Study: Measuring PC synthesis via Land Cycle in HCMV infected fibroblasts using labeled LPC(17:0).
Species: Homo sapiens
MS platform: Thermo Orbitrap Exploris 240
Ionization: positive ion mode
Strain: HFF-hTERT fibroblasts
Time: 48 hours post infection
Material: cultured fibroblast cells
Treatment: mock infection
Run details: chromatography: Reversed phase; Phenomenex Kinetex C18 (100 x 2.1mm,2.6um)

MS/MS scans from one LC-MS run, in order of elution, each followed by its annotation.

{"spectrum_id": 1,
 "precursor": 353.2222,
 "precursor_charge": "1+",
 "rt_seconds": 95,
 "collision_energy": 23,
 "data": [[162.1278, 100, "C11H16N+ (C11H13NO2 lost)"], [171.0577, 7], [228.9663, 9], [244.1574, 47, "C15H20N2O+•"], [280.2302, 7], [281.8955, 7], [335.2124, 15, "C22H27N2O+ (H2O lost)"], [353.2227, 67, "C22H29N2O2+ precursor"]]}
-> The ion is C22H29N2O2+. Likely class: Oxazinanes. Confidence 1.00.

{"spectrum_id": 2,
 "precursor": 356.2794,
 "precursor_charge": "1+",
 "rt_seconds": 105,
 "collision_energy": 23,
 "data": [[58.0651, 5, "C3H8N+"], [123.1167, 2, "C9H15+"], [140.1432, 2, "C9H18N+"], [356.2793, 100, "C20H38NO4+ precursor"]]}
-> The ion is C20H38NO4+. Confidence 0.99.

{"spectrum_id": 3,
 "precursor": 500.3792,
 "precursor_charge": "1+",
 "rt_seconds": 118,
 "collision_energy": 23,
 "data": [[59.0492, 83, "C3H7O+"], [90.8794, 12], [92.1147, 12], [117.0910, 100, "C6H13O2+"], [175.1326, 78, "C9H19O3+"], [202.0657, 26], [228.9658, 44], [233.1751, 26, "C12H25O4+"], [483.3540, 18, "C24H51O9+ (NH3 lost)"]]}
-> PPG (8), CC(O)COC(C)COC(C)COC(C)COC(C)COC(C)COC(C)COC(C)CO; C24H50O9, [M+NH4]+. No standard was run. Confidence 0.91.
Structure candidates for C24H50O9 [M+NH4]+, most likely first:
PPG (8), CC(O)COC(C)COC(C)COC(C)COC(C)COC(C)COC(C)COC(C)CO (0.91)
other (0.09)

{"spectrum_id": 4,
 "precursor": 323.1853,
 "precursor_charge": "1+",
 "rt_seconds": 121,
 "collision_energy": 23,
 "data": [[56.0620, 1], [139.8916, 1], [149.0596, 2, "C9H9O2+ (C9H18O3 lost)"], [161.0809, 4, "C7H13O4+ (C11H14O lost)"], [163.1119, 5, "C11H15O+ (C7H12O4 lost)"], [267.1226, 4, "C14H19O5+ (C4H8 lost)"], [296.9105, 1], [304.9266, 2], [305.1752, 1, "C18H25O4+ (H2O lost)"], [323.1849, 100, "C18H27O5+ precursor"]]}
-> Best ion formula, uncertain: C18H27O5+. Confidence 0.81.

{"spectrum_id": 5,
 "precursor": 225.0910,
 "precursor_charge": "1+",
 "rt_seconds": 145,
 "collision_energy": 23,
 "data": [[61.9457, 8], [165.0696, 12, "C13H9+ (C2H4O2 lost)"], [197.0960, 46, "C14H13O+ (CO lost)"], [225.0912, 100, "C15H13O2+ precursor"]]}
-> The ion is C15H13O2+. Confidence 1.00.
Structure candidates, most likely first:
Fenoprofen, CC(C(=O)O)c1cccc(Oc2ccccc2)c1 as [M+H-H2O]+ (0.30)
O=C1C2C=CC=CC1C1OC2c2ccccc21 as [M+H]+ (0.06)
other (0.64)

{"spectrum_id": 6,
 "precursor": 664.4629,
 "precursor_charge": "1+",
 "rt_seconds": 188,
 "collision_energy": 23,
 "data": [[89.0599, 64, "C4H9O2+"], [131.0707, 34, "C6H11O3+"], [133.0860, 77, "C6H13O3+"], [177.1123, 32, "C8H17O4+"], [202.0780, 100, "C16H10+•"], [228.9628, 32], [260.2827, 25], [277.2163, 49, "C18H29O2+"], [368.7760, 24], [374.3275, 25, "C21H44NO4+"], [379.9428, 24], [409.8091, 26], [634.1092, 28], [647.4371, 46, "C34H63O11+ (NH3 lost)"], [664.4651, 62, "C34H66NO11+ precursor"]]}
-> The ion is C34H66NO11+. Likely class: Benzene and substituted derivatives. Confidence 0.95.

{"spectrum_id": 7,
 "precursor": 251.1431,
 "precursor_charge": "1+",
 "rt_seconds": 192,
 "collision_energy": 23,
 "data": [[75.0441, 14], [80.8816, 11], [105.0333, 13, "C7H5O+ (C11H14 lost)"], [109.1010, 14, "C8H13+ (C10H6O lost)"], [109.1096, 12], [131.0855, 74, "C10H11+ (C8H8O lost)"], [135.0806, 43, "C9H11O+ (C9H8 lost)"], [201.8153, 10], [228.9581, 15], [228.9705, 24], [233.1322, 17, "C18H17+ (H2O lost)"], [251.1436, 100, "C18H19O+ precursor"]]}
-> The ion is C18H19O+. Confidence 0.97.

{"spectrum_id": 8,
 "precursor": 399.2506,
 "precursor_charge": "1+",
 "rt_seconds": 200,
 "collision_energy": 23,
 "data": [[55.9111, 15], [57.0697, 18, "C4H9+"], [78.9505, 15], [83.0855, 18, "C6H11+"], [89.1011, 16], [101.9745, 15], [199.0731, 100, "C6H16O5P+"], [228.9721, 15], [299.1614, 69, "C12H28O6P+ (C6H12O lost)"], [308.2718, 16], [316.8302, 16], [348.3135, 15]]}
-> [M+H]+ of C18H39O7P: Tri(butoxyethyl)phosphate, CCCCOCCOP(=O)(OCCOCCCC)OCCOCCCC, or an isomer much like it. Likely class: Organic phosphoric acids and derivatives. Confidence 0.94.
Structure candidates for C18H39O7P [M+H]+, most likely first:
Tri(butoxyethyl)phosphate, CCCCOCCOP(=O)(OCCOCCCC)OCCOCCCC (0.49)
tris[1-(2-methylpropoxy)ethyl] phosphate, CC(C)COC(C)OP(=O)(OC(C)OCC(C)C)OC(C)OCC(C)C (0.08)
other (0.43)
